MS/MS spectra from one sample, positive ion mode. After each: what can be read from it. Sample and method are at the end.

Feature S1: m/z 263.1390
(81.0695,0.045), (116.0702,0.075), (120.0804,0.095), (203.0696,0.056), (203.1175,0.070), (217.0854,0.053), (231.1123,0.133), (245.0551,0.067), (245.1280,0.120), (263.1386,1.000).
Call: The ion is C14H19N2O3+. Elutes at 3.0 min.
Peak assignments: 81.0695 = C6H9+ | 116.0702 = C5H10NO2+ | 120.0804 = C8H10N+ | 203.0696 = C12H11O3+ (C2H8N2 lost) | 203.1175 = C12H15N2O+ (C2H4O2 lost) | 217.0854 = C13H13O3+ (CH6N2 lost) | 231.1123 = C13H15N2O2+ (CH4O lost) | 245.1280 = C14H17N2O2+ (H2O lost) | 263.1386 = precursor

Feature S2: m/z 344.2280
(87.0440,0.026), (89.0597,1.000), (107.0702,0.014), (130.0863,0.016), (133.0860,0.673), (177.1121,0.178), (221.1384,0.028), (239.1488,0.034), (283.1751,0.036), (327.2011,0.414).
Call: [M+NH4]+ of C14H30O8: heptaethylene glycol, OCCOCCOCCOCCOCCOCCOCCO. Class: Organooxygen compounds. Elutes at 3.0 min.
Peak assignments: 89.0597 = C4H9O2+ | 133.0860 = C6H13O3+ | 177.1121 = C8H17O4+ | 327.2011 = C14H31O8+ (NH3 lost)
Candidates for C14H30O8 [M+NH4]+, with the chance of each: heptaethylene glycol, OCCOCCOCCOCCOCCOCCOCCO (0.96) | other (0.04)

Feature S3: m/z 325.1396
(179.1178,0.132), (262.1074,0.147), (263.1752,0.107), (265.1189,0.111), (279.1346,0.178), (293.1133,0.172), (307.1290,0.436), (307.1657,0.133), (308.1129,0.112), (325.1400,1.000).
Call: The ion is C15H21N2O6+. Elutes at 3.0 min.
Peak assignments: 179.1178 = C10H15N2O+ | 262.1074 = C14H16NO4+ (CH5NO2 lost) | 293.1133 = C14H17N2O5+ (CH4O lost) | 307.1290 = C15H19N2O5+ (H2O lost) | 308.1129 = C15H18NO6+ (NH3 lost) | 325.1400 = precursor

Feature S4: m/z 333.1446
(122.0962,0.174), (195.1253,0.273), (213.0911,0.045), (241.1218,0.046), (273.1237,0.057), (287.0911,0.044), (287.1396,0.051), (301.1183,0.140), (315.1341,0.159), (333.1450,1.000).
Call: Tentative composition C17H21N2O5+. Elutes at 3.0 min.
Peak assignments: 122.0962 = C8H12N+ | 195.1253 = C11H17NO2+• | 213.0911 = C14H13O2+ | 241.1218 = C16H17O2+ (CH4N2O3 lost) | 273.1237 = C15H17N2O3+ (C2H4O2 lost) | 287.0911 = C16H15O5+ (CH6N2 lost) | 301.1183 = C16H17N2O4+ (CH4O lost) | 315.1341 = C17H19N2O4+ (H2O lost) | 333.1450 = precursor

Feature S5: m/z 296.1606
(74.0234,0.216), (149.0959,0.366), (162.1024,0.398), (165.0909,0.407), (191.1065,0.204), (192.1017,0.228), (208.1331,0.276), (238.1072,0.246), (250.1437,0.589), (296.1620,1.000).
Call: No confident match or formula. Elutes at 3.0 min.

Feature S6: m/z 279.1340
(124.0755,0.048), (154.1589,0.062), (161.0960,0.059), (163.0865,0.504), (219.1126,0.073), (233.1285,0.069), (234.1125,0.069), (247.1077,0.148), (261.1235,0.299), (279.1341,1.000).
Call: Tentative composition C14H19N2O4+. Elutes at 3.0 min.
Peak assignments: 124.0755 = C7H10NO+ | 161.0960 = C11H13O+ | 163.0865 = C9H11N2O+ | 219.1126 = C12H15N2O2+ (C2H4O2 lost) | 233.1285 = C13H17N2O2+ (CH2O2 lost) | 234.1125 = C13H16NO3+ (CH3NO lost) | 247.1077 = C13H15N2O3+ (CH4O lost) | 261.1235 = C14H17N2O3+ (H2O lost) | 279.1341 = precursor

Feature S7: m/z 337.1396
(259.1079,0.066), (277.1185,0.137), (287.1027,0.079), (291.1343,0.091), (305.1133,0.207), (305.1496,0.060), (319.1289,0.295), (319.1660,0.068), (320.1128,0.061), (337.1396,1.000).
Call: Tentative composition C16H21N2O6+. Elutes at 3.0 min.
Peak assignments: 259.1079 = C14H15N2O3+ (C2H6O3 lost) | 277.1185 = C14H17N2O4+ (C2H4O2 lost) | 287.1027 = C15H15N2O4+ (CH6O2 lost) | 291.1343 = C15H19N2O4+ (CH2O2 lost) | 305.1133 = C15H17N2O5+ (CH4O lost) | 319.1289 = C16H19N2O5+ (H2O lost) | 320.1128 = C16H18NO6+ (NH3 lost) | 337.1396 = precursor

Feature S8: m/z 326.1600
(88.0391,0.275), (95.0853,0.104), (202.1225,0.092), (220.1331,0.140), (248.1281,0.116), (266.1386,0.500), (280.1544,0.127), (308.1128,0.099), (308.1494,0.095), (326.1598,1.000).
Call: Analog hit: 3-Pyrrolidineacetic acid, 2-carboxy-4-[(1Z,3E,5R)-5-carboxy-1-methyl-1,3-hexadien-1-yl]-, (2S,3S,4S)- | CC(=CC=CC(C)C(=O)O)C1CNC(C(=O)O)C1CC(=O)O | [M+H]+ | delta +14.0157 | +CH2. 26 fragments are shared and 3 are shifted. So [M+H]+ of C16H23NO6. Treat the relationship as a lead only. Elutes at 3.0 min.
Peak assignments: 88.0391 = C3H6NO2+ | 95.0853 = C7H11+ | 202.1225 = C13H16NO+ | 220.1331 = C13H18NO2+ | 248.1281 = C14H18NO3+ (C2H6O3 lost) | 266.1386 = C14H20NO4+ (C2H4O2 lost) | 280.1544 = C15H22NO4+ (CH2O2 lost) | 308.1494 = C16H22NO5+ (H2O lost) | 326.1598 = precursor

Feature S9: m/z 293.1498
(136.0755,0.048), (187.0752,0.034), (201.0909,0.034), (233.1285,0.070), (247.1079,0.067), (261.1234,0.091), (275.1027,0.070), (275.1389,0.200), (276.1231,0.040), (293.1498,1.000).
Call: The ion is C15H21N2O4+. Elutes at 3.1 min.
Peak assignments: 136.0755 = C8H10NO+ | 187.0752 = C12H11O2+ | 201.0909 = C13H13O2+ (C2H8N2O2 lost) | 233.1285 = C13H17N2O2+ (C2H4O2 lost) | 247.1079 = C13H15N2O3+ (C2H6O lost) | 261.1234 = C14H17N2O3+ (CH4O lost) | 275.1389 = C15H19N2O3+ (H2O lost) | 276.1231 = C15H18NO4+ (NH3 lost) | 293.1498 = precursor
Candidates for C15H20N2O4 [M+H]+, with the chance of each: Epiderstatin, CC1CC(C)C(O)=NC1=CC(=O)CC1CC(=O)N=C(O)C1 (0.06) | Bripiodionen, CC(C)C1OC(=C2C(=O)C(CC(N)=O)N=C2O)C=CC1C (0.06) | other (0.88)

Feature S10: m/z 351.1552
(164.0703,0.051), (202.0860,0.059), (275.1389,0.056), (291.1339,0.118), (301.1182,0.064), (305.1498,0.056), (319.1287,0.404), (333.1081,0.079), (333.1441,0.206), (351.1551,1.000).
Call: The ion is C17H23N2O6+. Elutes at 3.1 min.
Peak assignments: 164.0703 = C9H10NO2+ | 202.0860 = C12H12NO2+ | 275.1389 = C15H19N2O3+ (C2H4O3 lost) | 291.1339 = C15H19N2O4+ (C2H4O2 lost) | 301.1182 = C16H17N2O4+ (CH6O2 lost) | 305.1498 = C16H21N2O4+ (CH2O2 lost) | 319.1287 = C16H19N2O5+ (CH4O lost) | 333.1441 = C17H21N2O5+ (H2O lost) | 351.1551 = precursor

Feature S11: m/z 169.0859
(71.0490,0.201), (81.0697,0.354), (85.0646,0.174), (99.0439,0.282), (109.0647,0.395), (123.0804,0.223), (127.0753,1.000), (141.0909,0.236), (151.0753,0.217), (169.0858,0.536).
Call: C9H13O3+; most likely C9H12O3 as [M+H]+. No structure assigned. Elutes at 3.1 min.
Peak assignments: 71.0490 = C4H7O+ (C5H6O2 lost) | 81.0697 = C6H9+ (C3H4O3 lost) | 85.0646 = C5H9O+ (C4H4O2 lost) | 99.0439 = C5H7O2+ (C4H6O lost) | 109.0647 = C7H9O+ (C2H4O2 lost) | 123.0804 = C8H11O+ (CH2O2 lost) | 127.0753 = C7H11O2+ (C2H2O lost) | 141.0909 = C8H13O2+ (CO lost) | 151.0753 = C9H11O2+ (H2O lost) | 169.0858 = precursor
Candidates for C9H12O3 [M+H]+, with the chance of each: 3-methyl-4,7-dioxooct-2-enal, CC(=O)CCC(=O)C(C)=CC=O (0.06) | 3-acetyl-4-methylhex-3-ene-2,5-dione, CC(=O)C(C)=C(C(C)=O)C(C)=O (0.05) | 4-acetylhept-3-ene-2,6-dione, CC(=O)C=C(CC(C)=O)C(C)=O (0.04) | CC(=O)C1=C(C)OC2OCCC12 (0.04) | other (0.81)

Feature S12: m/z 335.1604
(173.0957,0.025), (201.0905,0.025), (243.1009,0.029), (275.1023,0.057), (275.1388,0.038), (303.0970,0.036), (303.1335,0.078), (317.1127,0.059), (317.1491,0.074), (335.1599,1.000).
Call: The ion is C17H23N2O5+. Elutes at 3.1 min.
Peak assignments: 173.0957 = C12H13O+ | 201.0905 = C13H13O2+ | 243.1009 = C15H15O3+ (C2H8N2O2 lost) | 275.1023 = C14H15N2O4+ (C3H8O lost) | 275.1388 = C15H19N2O3+ (C2H4O2 lost) | 303.1335 = C16H19N2O4+ (CH4O lost) | 317.1491 = C17H21N2O4+ (H2O lost) | 335.1599 = precursor

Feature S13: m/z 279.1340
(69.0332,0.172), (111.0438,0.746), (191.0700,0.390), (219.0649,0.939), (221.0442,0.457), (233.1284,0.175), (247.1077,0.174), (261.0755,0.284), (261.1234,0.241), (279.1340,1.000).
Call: The ion is C14H19N2O4+. Elutes at 3.2 min.
Peak assignments: 69.0332 = C4H5O+ | 111.0438 = C6H7O2+ | 191.0700 = C11H11O3+ (C3H8N2O lost) | 219.0649 = C12H11O4+ (C2H8N2 lost) | 233.1284 = C13H17N2O2+ (CH2O2 lost) | 247.1077 = C13H15N2O3+ (CH4O lost) | 261.1234 = C14H17N2O3+ (H2O lost) | 279.1340 = precursor

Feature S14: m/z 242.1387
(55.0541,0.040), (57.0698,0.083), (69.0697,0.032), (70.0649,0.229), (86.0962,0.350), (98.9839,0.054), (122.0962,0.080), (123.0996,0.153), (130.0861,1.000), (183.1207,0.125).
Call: The ion is C12H20NO4+. Elutes at 3.2 min.
Peak assignments: 57.0698 = C4H9+ | 70.0649 = C4H8N+ | 86.0962 = C5H12N+ | 122.0962 = C8H12N+ | 130.0861 = C6H12NO2+

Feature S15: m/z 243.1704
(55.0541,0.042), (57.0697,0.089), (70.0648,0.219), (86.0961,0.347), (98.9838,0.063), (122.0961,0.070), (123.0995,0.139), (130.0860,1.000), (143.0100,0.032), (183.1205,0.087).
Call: C12H23N2O3+; most likely C12H22N2O3 as [M+H]+. No structure assigned. Class: Carboxylic acids and derivatives. Elutes at 3.2 min.
Peak assignments: 55.0541 = C4H7+ | 57.0697 = C4H9+ | 70.0648 = C4H8N+ | 86.0961 = C5H12N+ | 122.0961 = C8H12N+ | 130.0860 = C6H12NO2+
Candidates for C12H22N2O3 [M+H]+, with the chance of each: CCC(C)C(N)C(=O)N1CCCC1C(=O)OC (in silico) (0.13) | other (0.87)

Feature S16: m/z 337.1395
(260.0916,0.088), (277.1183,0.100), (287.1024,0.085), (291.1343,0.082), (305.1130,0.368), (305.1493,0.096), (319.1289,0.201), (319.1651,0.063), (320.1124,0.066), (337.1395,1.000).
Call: The ion is C16H21N2O6+. Elutes at 3.2 min.
Peak assignments: 260.0916 = C14H14NO4+ (C2H7NO2 lost) | 277.1183 = C14H17N2O4+ (C2H4O2 lost) | 287.1024 = C15H15N2O4+ (CH6O2 lost) | 291.1343 = C15H19N2O4+ (CH2O2 lost) | 305.1130 = C15H17N2O5+ (CH4O lost) | 319.1289 = C16H19N2O5+ (H2O lost) | 320.1124 = C16H18NO6+ (NH3 lost) | 337.1395 = precursor

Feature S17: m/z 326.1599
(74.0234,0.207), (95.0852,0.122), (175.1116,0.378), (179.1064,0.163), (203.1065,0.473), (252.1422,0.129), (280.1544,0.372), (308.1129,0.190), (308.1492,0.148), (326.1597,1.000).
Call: C16H24NO6+; most likely C16H23NO6 as [M+H]+. No structure assigned. Class: Carboxylic acids and derivatives. Elutes at 3.2 min.
Peak assignments: 74.0234 = C2H4NO2+ | 95.0852 = C7H11+ | 175.1116 = C12H15O+ | 179.1064 = C11H15O2+ | 203.1065 = C13H15O2+ | 280.1544 = C15H22NO4+ (CH2O2 lost) | 308.1492 = C16H22NO5+ (H2O lost) | 326.1597 = precursor

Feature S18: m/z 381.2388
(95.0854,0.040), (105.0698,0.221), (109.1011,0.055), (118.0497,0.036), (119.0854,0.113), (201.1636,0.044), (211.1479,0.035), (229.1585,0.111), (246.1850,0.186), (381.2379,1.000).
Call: Tentative composition C20H33N2O5+. This ion alone may not settle the call. Elutes at 3.2 min.
Peak assignments: 95.0854 = C7H11+ | 105.0698 = C8H9+ | 109.1011 = C8H13+ | 118.0497 = C4H8NO3+ | 119.0854 = C9H11+ | 201.1636 = C15H21+ | 229.1585 = C16H21O+ | 246.1850 = C16H24NO+ | 381.2379 = precursor

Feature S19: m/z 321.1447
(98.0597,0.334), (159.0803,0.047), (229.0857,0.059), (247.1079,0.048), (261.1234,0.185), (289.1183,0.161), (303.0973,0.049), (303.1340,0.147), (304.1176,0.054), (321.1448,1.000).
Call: The ion is C16H21N2O5+. Elutes at 3.2 min.
Peak assignments: 98.0597 = C5H8NO+ | 159.0803 = C11H11O+ | 229.0857 = C14H13O3+ (C2H8N2O2 lost) | 247.1079 = C13H15N2O3+ (C3H6O2 lost) | 261.1234 = C14H17N2O3+ (C2H4O2 lost) | 289.1183 = C15H17N2O4+ (CH4O lost) | 303.1340 = C16H19N2O4+ (H2O lost) | 304.1176 = C16H18NO5+ (NH3 lost) | 321.1448 = precursor

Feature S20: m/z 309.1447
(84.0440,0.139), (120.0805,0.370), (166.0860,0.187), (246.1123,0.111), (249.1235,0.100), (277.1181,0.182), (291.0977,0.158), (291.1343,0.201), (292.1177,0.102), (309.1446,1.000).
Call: C15H21N2O5+; most likely C15H20N2O5 as [M+H]+. No structure assigned. Elutes at 3.2 min.
Peak assignments: 84.0440 = C4H6NO+ | 120.0805 = C8H10N+ | 166.0860 = C9H12NO2+ | 246.1123 = C14H16NO3+ (CH5NO2 lost) | 249.1235 = C13H17N2O3+ (C2H4O2 lost) | 277.1181 = C14H17N2O4+ (CH4O lost) | 291.1343 = C15H19N2O4+ (H2O lost) | 292.1177 = C15H18NO5+ (NH3 lost) | 309.1446 = precursor

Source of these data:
Instrument: Orbitrap Fusion Lumos
Run details: material: marine dissolved organic matter; method: positive mode, MS2, Orbitrap Fusion Lumos
Study: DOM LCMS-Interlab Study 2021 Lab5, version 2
